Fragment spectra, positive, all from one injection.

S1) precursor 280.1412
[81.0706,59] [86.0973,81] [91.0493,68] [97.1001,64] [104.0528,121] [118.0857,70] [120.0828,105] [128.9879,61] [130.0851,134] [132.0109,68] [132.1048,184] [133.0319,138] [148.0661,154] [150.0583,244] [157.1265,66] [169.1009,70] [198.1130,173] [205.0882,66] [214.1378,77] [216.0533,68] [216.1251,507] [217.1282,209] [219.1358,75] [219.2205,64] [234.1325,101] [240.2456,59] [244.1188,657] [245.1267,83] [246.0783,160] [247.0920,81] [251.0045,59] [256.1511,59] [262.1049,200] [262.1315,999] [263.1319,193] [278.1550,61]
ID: Ion C11H22NO7+, likely [M+H]+ of C11H21NO7; structure open. tR 0.4 min.
Chance of each structure for C11H21NO7 [M+H]+: N-(1-Deoxy-1-fructosyl)valine, CC(C)C(NCC1(O)OC(CO)C(O)C1O)C(=O)O, p=22% | CC(C)C(NCC(=O)C(O)C(O)C(O)CO)C(=O)O, p=12% | N-(1-deoxy-fructopyranos-1-yl)-valine betaine, CC(C)C(NCC1(O)OCC(O)C(O)C1O)C(=O)O, p=9% | CC(C)C(NC(C=O)C(O)C(O)C(O)CO)C(=O)O, p=7% | not listed, p=50%

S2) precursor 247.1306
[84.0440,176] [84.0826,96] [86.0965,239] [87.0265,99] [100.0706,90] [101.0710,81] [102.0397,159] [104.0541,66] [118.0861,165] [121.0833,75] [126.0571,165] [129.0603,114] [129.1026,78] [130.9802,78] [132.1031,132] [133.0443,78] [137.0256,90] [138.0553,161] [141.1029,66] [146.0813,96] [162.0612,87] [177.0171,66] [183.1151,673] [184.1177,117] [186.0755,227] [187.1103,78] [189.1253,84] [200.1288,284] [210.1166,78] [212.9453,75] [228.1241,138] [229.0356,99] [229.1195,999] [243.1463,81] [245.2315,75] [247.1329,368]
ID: Fragments: 229.1195 C10H17N2O4+, 186.0755 C8H12NO4+, 183.1151 C9H15N2O2+, 118.0861 C5H12NO2+, 86.0965 C5H12N+, 84.0440 C4H6NO+. Best ion formula, uncertain: C10H19N2O5+. tR 0.7 min.
Chance of each structure for C10H18N2O5 [M+H]+: Asp-Ile, CCC(C)C(NC(=O)C(N)CC(=O)O)C(=O)O, p=5% | aspartylleucine, CC(C)CC(NC(=O)C(N)CC(=O)O)C(=O)O, p=5% | not listed, p=90%

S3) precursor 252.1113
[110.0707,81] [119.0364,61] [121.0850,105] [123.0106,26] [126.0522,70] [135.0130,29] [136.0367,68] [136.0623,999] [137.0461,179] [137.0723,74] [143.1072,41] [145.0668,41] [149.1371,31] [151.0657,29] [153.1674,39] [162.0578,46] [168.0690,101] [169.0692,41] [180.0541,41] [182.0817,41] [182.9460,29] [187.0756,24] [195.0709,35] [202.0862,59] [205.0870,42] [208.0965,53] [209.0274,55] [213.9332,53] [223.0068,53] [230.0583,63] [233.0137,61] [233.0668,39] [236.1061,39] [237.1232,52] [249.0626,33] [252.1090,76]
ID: Main product ions: 137.0461 C5H5N4O+, 136.0623 C5H6N5+. Ion C10H14N5O3+, likely [M+H]+ of C10H13N5O3; structure open. tR 0.8 min.
Chance of each structure for C10H13N5O3 [M+H]+: cordycepin, Nc1ncnc2c1ncn2C1OC(CO)CC1O, p=10% | Oxetanocin A, Nc1ncnc2c1ncn2C1OC(CO)C1CO, p=5% | 5'-deoxyadenosine, CC1OC(n2cnc3c(N)ncnc32)C(O)C1O, p=3% | not listed, p=82%

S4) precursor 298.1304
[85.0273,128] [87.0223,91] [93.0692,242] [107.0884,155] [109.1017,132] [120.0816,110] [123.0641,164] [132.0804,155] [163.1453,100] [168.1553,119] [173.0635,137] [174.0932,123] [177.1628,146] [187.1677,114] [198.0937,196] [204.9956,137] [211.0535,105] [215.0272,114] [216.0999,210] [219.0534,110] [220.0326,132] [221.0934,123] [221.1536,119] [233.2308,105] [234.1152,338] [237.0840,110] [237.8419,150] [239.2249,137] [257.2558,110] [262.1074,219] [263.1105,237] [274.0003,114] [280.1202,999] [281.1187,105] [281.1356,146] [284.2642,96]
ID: Main product ions: 280.1202 C14H18NO5+, 234.1152 C13H16NO3+, 93.0692 C7H9+. Best ion formula, uncertain: C14H20NO6+. tR 1.1 min.
Chance of each structure for C14H19NO6 [M+H]+: COc1ccc(C=NC2C(O)OC(CO)C(O)C2O)cc1, p=14% | CC1=C(C(=O)O)C(CCCCC(=O)O)C(C(=O)O)=C(C)N1, p=3% | not listed, p=83%

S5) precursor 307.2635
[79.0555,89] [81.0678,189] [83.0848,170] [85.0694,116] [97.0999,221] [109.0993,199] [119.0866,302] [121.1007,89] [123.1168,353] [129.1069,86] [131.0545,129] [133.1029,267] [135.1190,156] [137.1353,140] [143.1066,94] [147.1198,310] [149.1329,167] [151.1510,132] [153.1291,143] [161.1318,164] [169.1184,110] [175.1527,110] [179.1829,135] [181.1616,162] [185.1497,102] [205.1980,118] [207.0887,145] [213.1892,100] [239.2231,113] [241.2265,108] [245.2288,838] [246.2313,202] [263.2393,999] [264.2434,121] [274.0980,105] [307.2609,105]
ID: Main product ions: 263.2393 C18H31O+, 245.2288 C18H29+, 123.1168 C9H15+, 119.0866 C9H11+. The ion is C20H35O2+. tR 1.3 min.

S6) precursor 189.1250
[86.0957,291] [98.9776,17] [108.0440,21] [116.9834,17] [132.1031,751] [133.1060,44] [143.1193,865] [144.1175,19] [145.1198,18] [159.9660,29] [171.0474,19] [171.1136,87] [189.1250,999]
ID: Main product ions: 171.1136 C8H15N2O2+, 143.1193 C7H15N2O+, 132.1031 C6H14NO2+, 86.0957 C5H12N+. Ion C8H17N2O3+, likely [M+H]+ of C8H16N2O3; structure open. tR 1.4 min.
Chance of each structure for C8H16N2O3 [M+H]+: Gly-Ile, CCC(C)C(NC(=O)CN)C(=O)O, p=15% | Gly-Leu, CC(C)CC(NC(=O)CN)C(=O)O, p=12% | not listed, p=73%

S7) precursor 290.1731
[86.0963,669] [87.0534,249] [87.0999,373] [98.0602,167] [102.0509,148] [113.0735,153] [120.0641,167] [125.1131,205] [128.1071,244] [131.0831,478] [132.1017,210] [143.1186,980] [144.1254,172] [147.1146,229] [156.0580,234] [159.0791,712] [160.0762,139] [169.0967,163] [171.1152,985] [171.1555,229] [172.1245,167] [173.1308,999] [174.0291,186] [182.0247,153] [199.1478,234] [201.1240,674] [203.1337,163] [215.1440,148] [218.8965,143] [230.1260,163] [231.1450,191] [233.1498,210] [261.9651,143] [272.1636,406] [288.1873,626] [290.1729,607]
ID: Main product ions: 173.1308 C8H17N2O2+, 171.1152 C8H15N2O2+, 143.1186 C7H15N2O+. Ion C12H24N3O5+, likely [M+H]+ of C12H23N3O5; structure open. tR 1.6 min.
Chance of each structure for C12H23N3O5 [M+H]+: Gly-Ile-Thr, CCC(C)C(NC(=O)CN)C(=O)NC(C(=O)O)C(C)O, p=8% | Gly-Leu-Thr, CC(C)CC(NC(=O)CN)C(=O)NC(C(=O)O)C(C)O, p=4% | not listed, p=88%

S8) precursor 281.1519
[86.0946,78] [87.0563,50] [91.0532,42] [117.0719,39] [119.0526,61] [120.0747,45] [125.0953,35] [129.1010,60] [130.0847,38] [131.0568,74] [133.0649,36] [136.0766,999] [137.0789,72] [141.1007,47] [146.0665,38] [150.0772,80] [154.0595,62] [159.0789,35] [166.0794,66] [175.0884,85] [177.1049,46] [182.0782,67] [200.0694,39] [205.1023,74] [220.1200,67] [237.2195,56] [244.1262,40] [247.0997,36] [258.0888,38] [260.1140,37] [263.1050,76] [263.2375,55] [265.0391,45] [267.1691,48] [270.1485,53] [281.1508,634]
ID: Ion C14H21N2O4+, likely [M+H]+ of C14H20N2O4; structure open. Class: Carboxylic acids and derivatives. tR 1.7 min.

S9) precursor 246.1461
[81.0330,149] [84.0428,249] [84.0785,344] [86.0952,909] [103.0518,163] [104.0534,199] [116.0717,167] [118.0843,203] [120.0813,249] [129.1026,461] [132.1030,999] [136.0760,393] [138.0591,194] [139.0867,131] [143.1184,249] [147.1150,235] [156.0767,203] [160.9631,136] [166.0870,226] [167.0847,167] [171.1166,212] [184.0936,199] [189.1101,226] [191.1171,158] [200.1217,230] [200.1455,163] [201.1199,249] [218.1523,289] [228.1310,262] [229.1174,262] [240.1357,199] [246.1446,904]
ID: Peaks explained: 132.1030 C6H14NO2+, 86.0952 C5H12N+. Ion C10H20N3O4+, likely [M+H]+ of C10H19N3O4; structure open. tR 1.7 min.
Chance of each structure for C10H19N3O4 [M+H]+: Gly-Gly-Ile, CCC(C)C(NC(=O)CNC(=O)CN)C(=O)O, p=38% | Gly-Gly-Leu, CC(C)CC(NC(=O)CNC(=O)CN)C(=O)O, p=5% | not listed, p=57%

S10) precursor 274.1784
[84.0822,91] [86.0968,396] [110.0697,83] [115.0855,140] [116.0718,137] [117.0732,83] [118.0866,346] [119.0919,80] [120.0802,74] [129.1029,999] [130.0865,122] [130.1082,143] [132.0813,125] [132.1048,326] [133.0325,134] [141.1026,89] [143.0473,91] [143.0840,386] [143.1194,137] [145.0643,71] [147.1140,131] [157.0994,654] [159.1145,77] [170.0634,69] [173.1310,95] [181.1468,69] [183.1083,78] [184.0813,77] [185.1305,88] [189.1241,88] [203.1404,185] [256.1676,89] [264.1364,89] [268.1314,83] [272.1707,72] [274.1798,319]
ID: Ion C12H24N3O4+, likely [M+H]+ of C12H23N3O4; structure open. tR 1.8 min.

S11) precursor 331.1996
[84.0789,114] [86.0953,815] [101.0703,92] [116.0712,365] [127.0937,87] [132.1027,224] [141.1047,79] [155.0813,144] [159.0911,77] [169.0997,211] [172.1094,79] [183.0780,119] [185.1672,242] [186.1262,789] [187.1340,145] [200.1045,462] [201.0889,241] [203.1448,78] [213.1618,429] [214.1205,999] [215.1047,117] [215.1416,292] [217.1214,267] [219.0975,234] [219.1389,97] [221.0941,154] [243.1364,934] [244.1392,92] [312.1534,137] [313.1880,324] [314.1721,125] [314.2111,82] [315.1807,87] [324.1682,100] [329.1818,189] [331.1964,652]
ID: Assigned ions: 243.1364 C11H19N2O4+, 214.1205 C9H16N3O3+, 200.1045 C8H14N3O3+, 86.0953 C5H12N+. Ion C14H27N4O5+, likely [M+H]+ of C14H26N4O5; structure open. tR 1.8 min.

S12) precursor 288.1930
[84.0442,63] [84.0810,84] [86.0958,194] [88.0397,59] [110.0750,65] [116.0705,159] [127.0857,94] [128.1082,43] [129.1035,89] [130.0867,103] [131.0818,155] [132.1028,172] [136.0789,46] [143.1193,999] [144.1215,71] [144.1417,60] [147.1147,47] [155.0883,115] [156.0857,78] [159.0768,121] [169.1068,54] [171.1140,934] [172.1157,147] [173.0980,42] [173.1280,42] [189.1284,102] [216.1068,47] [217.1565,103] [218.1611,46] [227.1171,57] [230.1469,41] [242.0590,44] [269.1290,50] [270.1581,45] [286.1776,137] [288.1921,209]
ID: Assigned ions: 171.1140 C8H15N2O2+, 143.1193 C7H15N2O+, 86.0958 C5H12N+. Ion C13H26N3O4+, likely [M+H]+ of C13H25N3O4; structure open. tR 1.9 min.
Chance of each structure for C13H25N3O4 [M+H]+: Gly-Leu-Val, CC(C)CC(NC(=O)CN)C(=O)NC(C(=O)O)C(C)C, p=6% | Gly-Ile-Val, CCC(C)C(NC(=O)CN)C(=O)NC(C(=O)O)C(C)C, p=4% | not listed, p=90%

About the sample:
Organism or sample type: Mus musculus
Mass spectrometer: maXis
Preparation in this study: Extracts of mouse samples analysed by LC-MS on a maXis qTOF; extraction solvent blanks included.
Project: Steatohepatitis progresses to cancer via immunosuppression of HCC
